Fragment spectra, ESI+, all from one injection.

{"spectrum_id": "S1", "precursor": 480.3083, "z": "1+", "Mz": [104.1080, 306.2792, 308.2952, 309.2990, 337.2707, 339.2880, 340.2885, 341.2884, 434.2336, 477.2719, 477.3325, 478.2875, 478.3532, 480.3111], "ab": [382, 348, 7383, 1241, 573, 10000, 1370, 410, 471, 376, 443, 443, 303, 1432], "ion": ["", "", "C20H38NO+ loss of C3H9O6P", "", "", "C21H39O3+ loss of C2H8NO4P", "", "", "", "", "", "", "", "precursor"]}
Interpretation: LPE 18:1, C23H46NO7P, [M+H]+; lysophosphatidylethanolamine by its class-specific fragments. Eluted at 450 s.

{"spectrum_id": "S2", "precursor": 427.3571, "z": "1+", "Mz": [109.1001, 119.0847, 133.1014, 135.1165, 159.1166, 161.1318, 175.1479, 177.1620, 187.1485, 189.1629, 193.1593, 201.1663, 205.1584, 207.1743, 215.1780, 219.1753, 221.1919, 229.1943, 233.1886, 409.3475, 425.3342, 427.3561], "ab": [3940, 3342, 2732, 2671, 2837, 3193, 5356, 2939, 2776, 6777, 4031, 4656, 9478, 4910, 3879, 2418, 3523, 3135, 3059, 4373, 4209, 10000], "ion": ["C8H13+", "C9H11+", "C10H13+", "C10H15+", "C12H15+", "C12H17+", "C13H19+", "", "C14H19+", "C14H21+", "C13H21O+", "", "C14H21O+", "C14H23O+", "", "", "", "C17H25+ loss of C12H22O2", "C16H25O+ loss of C13H22O", "C29H45O+ loss of H2O", "", "precursor"]}
Interpretation: The ion is C29H47O2+. Estimated probability 1.00. Eluted at 451 s.

{"spectrum_id": "S3", "precursor": 480.3090, "z": "1+", "Mz": [107.0850, 308.2946, 309.2988, 339.2897, 340.2948, 477.2789, 480.3027], "ab": [308, 5474, 1013, 10000, 1300, 568, 1410], "ion": ["", "C20H38NO+ loss of C3H9O6P", "", "C21H39O3+ loss of C2H8NO4P", "", "", "precursor"]}
Interpretation: [M+H]+ of LPE 18:1, C23H46NO7P (rule-based lipid annotation). Eluted at 451 s.

{"spectrum_id": "S4", "precursor": 255.2323, "z": "1+", "Mz": [83.0839, 84.0820, 93.0695, 97.0662, 97.1020, 101.0617, 107.0780, 111.0763, 115.0774, 121.1022, 125.0918, 127.1471, 135.1169, 139.1146, 143.1073, 149.1328, 181.1590, 195.1223, 219.2107, 237.2206, 238.2228, 255.2299], "ab": [1573, 754, 1681, 1078, 2091, 948, 1185, 797, 1142, 1337, 970, 1035, 1853, 905, 1466, 2134, 1422, 1293, 4053, 10000, 776, 2651], "ion": ["", "", "C7H9+ loss of C9H22O2", "", "C7H13+ loss of C9H18O2", "", "", "", "", "", "", "C9H19+ loss of C7H12O2", "C10H15+ loss of C6H16O2", "", "C8H15O2+ loss of C8H16", "", "C12H21O+ loss of C4H10O", "", "C16H27+ loss of 2 H2O", "C16H29O+ loss of H2O", "", "precursor"]}
Interpretation: The ion is C16H31O2+. Estimated probability 1.00. Eluted at 455 s.

{"spectrum_id": "S5", "precursor": 522.3555, "z": "1+", "Mz": [124.9999, 184.0736, 185.0766, 522.3547], "ab": [452, 10000, 503, 4778], "ion": ["C2H6O4P+", "C5H15NO4P+", "", "precursor"]}
Interpretation: The ion is C26H53NO7P+. Estimated probability 1.00. Eluted at 455 s.

{"spectrum_id": "S6", "precursor": 522.3549, "z": "1+", "Mz": [124.9997, 184.0735, 185.0776, 522.3546], "ab": [365, 10000, 350, 6660], "ion": ["", "C5H15NO4P+", "", "precursor"]}
Interpretation: The ion is C26H53NO7P+. Class: Glycerophospholipids. Estimated probability 1.00. Eluted at 456 s.

{"spectrum_id": "S7", "precursor": 518.3207, "z": "1+", "Mz": [86.0963, 104.1076, 125.0004, 184.0731, 185.0788, 459.2501, 518.3218], "ab": [331, 1074, 613, 10000, 427, 1213, 2900], "ion": ["", "C5H14NO+", "", "", "", "", "precursor"]}
Interpretation: The ion is C24H50NNaO7P+. Estimated probability 1.00. Eluted at 457 s.

{"spectrum_id": "S8", "precursor": 480.3079, "z": "1+", "Mz": [184.0693, 216.0619, 308.2951, 309.2987, 313.2703, 339.2888, 340.2945, 341.2905, 462.2997, 463.2662, 477.2714, 480.3079], "ab": [322, 498, 4019, 1105, 583, 10000, 2125, 589, 2131, 328, 607, 8672], "ion": ["", "C5H15NO6P+", "C20H38NO+ loss of C3H9O6P", "", "", "C21H39O3+ loss of C2H8NO4P", "", "", "", "", "", "precursor"]}
Interpretation: Fragments are those of a lysophosphatidylethanolamine. Mass fits LPE 18:1, C23H46NO7P, as [M+H]+. Double-bond position and branching are not determined. Eluted at 457 s.

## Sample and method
Species: Mus musculus
Acquired on: maXis
Strain: FVB
Time: 2-3 months
Extract: ethanol-water (9:1)
Treatment: normal chow diet
Method: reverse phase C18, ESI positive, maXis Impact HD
Antibiotics: none
Material: feces
Study: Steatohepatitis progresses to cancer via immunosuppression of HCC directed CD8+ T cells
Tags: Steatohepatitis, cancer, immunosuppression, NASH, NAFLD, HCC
